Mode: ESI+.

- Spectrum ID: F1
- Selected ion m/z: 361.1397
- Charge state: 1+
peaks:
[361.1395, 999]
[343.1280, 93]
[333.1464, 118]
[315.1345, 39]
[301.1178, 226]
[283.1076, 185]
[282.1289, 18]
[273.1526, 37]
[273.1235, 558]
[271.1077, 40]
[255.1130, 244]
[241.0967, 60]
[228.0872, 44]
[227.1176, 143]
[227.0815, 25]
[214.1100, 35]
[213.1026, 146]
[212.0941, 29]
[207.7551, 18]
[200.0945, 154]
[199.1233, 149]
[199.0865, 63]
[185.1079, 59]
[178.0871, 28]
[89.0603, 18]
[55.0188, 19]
C18H21N2O6+; most likely C18H20N2O6 as [M+H]+. No structure assigned. (p = 0.94). tR 306 s.
Chance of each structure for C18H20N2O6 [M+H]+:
  0.09 CC1=C(CCC(=O)O)C(=Cc2[nH]c(C=O)c(C)c2CCC(=O)O)NC1=O (in silico)
  0.03 Cc1c(-c2[nH]c(C=O)c(CCC(=O)O)c2C)[nH]c(C=O)c1CCC(=O)O (in silico)
  0.03 Cc1c(C=O)[nH]c(-c2[nH]c(C=O)c(C)c2CCC(=O)O)c1CCC(=O)O (in silico)
  0.85 something else
Annotated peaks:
  361.1395 = C18H21N2O6+ precursor
  333.1464 = C17H21N2O5+
  315.1345 = C17H19N2O4+
  283.1076 = C13H17NO6+•
  273.1235 = C15H17N2O3+
  255.1130 = C15H15N2O2+
  241.0967 = C11H15NO5+•
  228.0872 = C10H14NO5+
  213.1026 = C13H13N2O+
  200.0945 = C12H12N2O+•
  199.1233 = C13H15N2+
  185.1079 = C12H13N2+
  178.0871 = C10H12NO2+

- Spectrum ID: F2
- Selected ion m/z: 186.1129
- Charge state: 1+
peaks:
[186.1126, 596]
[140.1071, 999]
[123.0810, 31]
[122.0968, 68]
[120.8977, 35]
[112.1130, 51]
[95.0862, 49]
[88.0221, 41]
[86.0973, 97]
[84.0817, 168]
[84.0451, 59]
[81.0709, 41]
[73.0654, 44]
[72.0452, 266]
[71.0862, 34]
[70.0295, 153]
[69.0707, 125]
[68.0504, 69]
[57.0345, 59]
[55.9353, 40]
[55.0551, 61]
C9H16NO3+; most likely C9H15NO3 as [M+H]+. No structure assigned. Class: Carboxylic acids and derivatives. (p = 0.89). tR 312 s.
Annotated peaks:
  186.1126 = C9H16NO3+ precursor
  140.1071 = C8H14NO+
  122.0968 = C8H12N+
  112.1130 = C7H14N+
  95.0862 = C7H11+
  86.0973 = C5H12N+
  84.0817 = C5H10N+
  84.0451 = C4H6NO+
  81.0709 = C6H9+
  73.0654 = C4H9O+
  72.0452 = C3H6NO+
  70.0295 = C3H4NO+
  69.0707 = C5H9+
  68.0504 = C4H6N+
  57.0345 = C3H5O+
  55.0551 = C4H7+

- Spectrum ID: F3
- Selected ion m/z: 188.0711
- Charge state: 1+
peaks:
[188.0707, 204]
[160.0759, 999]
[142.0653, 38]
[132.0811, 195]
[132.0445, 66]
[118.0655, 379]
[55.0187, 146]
Composition C11H10NO2+; not identified further. Possibly formed in the source. (p = 1.00). tR 318 s.
Annotated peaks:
  188.0707 = C11H10NO2+ precursor
  160.0759 = C10H10NO+
  132.0811 = C9H10N+
  132.0445 = C8H6NO+
  118.0655 = C8H8N+
  55.0187 = C3H3O+

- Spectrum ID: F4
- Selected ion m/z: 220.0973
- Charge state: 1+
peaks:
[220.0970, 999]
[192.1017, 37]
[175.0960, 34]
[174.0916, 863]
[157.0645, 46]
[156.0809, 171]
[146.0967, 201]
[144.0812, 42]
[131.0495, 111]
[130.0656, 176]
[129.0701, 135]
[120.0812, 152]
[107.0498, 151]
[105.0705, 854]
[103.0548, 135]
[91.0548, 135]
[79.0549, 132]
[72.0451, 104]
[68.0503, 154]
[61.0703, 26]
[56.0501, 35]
Composition C12H14NO3+; not identified further. Class: Carboxylic acids and derivatives. (p = 0.99). tR 321 s.
Annotated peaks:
  220.0970 = C12H14NO3+ precursor
  174.0916 = C11H12NO+
  156.0809 = C11H10N+
  146.0967 = C10H12N+
  144.0812 = C10H10N+
  131.0495 = C9H7O+
  130.0656 = C9H8N+
  129.0701 = C10H9+
  120.0812 = C8H10N+
  107.0498 = C7H7O+
  105.0705 = C8H9+
  103.0548 = C8H7+
  91.0548 = C7H7+
  79.0549 = C6H7+
  72.0451 = C3H6NO+
  68.0503 = C4H6N+
  56.0501 = C3H6N+

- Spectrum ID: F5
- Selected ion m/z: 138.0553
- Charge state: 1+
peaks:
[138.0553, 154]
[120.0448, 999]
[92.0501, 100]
Composition C7H8NO2+; not identified further. (p = 1.00). tR 321 s.
Annotated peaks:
  138.0553 = C7H8NO2+ precursor
  120.0448 = C7H6NO+
  92.0501 = C6H6N+

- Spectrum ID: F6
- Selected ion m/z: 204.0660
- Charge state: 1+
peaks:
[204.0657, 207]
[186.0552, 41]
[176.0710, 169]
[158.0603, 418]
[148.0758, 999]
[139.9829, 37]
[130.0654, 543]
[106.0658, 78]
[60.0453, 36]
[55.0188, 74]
Composition C11H10NO3+; not identified further. (p = 1.00). tR 326 s.
Annotated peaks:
  204.0657 = C11H10NO3+ precursor
  186.0552 = C11H8NO2+
  176.0710 = C10H10NO2+
  158.0603 = C10H8NO+
  148.0758 = C9H10NO+
  130.0654 = C9H8N+
  106.0658 = C7H8N+
  55.0188 = C3H3O+

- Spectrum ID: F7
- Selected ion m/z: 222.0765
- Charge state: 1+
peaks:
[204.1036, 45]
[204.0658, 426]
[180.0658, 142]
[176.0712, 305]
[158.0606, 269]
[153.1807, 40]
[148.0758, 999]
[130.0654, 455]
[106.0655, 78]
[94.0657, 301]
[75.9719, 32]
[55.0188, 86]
C11H12NO4+; most likely C11H11NO4 as [M+H]+. No structure assigned. (p = 0.96). tR 326 s.
Annotated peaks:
  204.0658 = C11H10NO3+
  180.0658 = C9H10NO3+
  176.0712 = C10H10NO2+
  158.0606 = C10H8NO+
  148.0758 = C9H10NO+
  130.0654 = C9H8N+
  106.0655 = C7H8N+
  94.0657 = C6H8N+
  55.0188 = C3H3O+

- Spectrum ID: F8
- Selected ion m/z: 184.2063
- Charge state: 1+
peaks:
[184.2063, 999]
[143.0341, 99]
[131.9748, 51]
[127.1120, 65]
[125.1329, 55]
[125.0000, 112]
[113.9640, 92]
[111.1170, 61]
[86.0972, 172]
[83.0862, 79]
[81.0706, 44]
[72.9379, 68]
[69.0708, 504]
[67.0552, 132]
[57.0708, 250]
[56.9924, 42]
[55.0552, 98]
C12H26N+; most likely C12H25N as [M+H]+. No structure assigned. (p = 0.94). tR 327 s.
Annotated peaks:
  184.2063 = C12H26N+ precursor
  125.1329 = C9H17+
  111.1170 = C8H15+
  86.0972 = C5H12N+
  83.0862 = C6H11+
  81.0706 = C6H9+
  69.0708 = C5H9+
  67.0552 = C5H7+
  57.0708 = C4H9+
  55.0552 = C4H7+

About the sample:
Organism: Mus musculus
MS platform: Q Exactive
Preparation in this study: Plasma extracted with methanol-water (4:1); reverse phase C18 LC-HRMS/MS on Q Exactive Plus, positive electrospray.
Strain: C57Bl/6j
Method: C18 positive, Q Exactive Plus
Material: blood plasma
Health: healthy
Extract: methanol-water (4:1)
Treatment: prebiotic
Study: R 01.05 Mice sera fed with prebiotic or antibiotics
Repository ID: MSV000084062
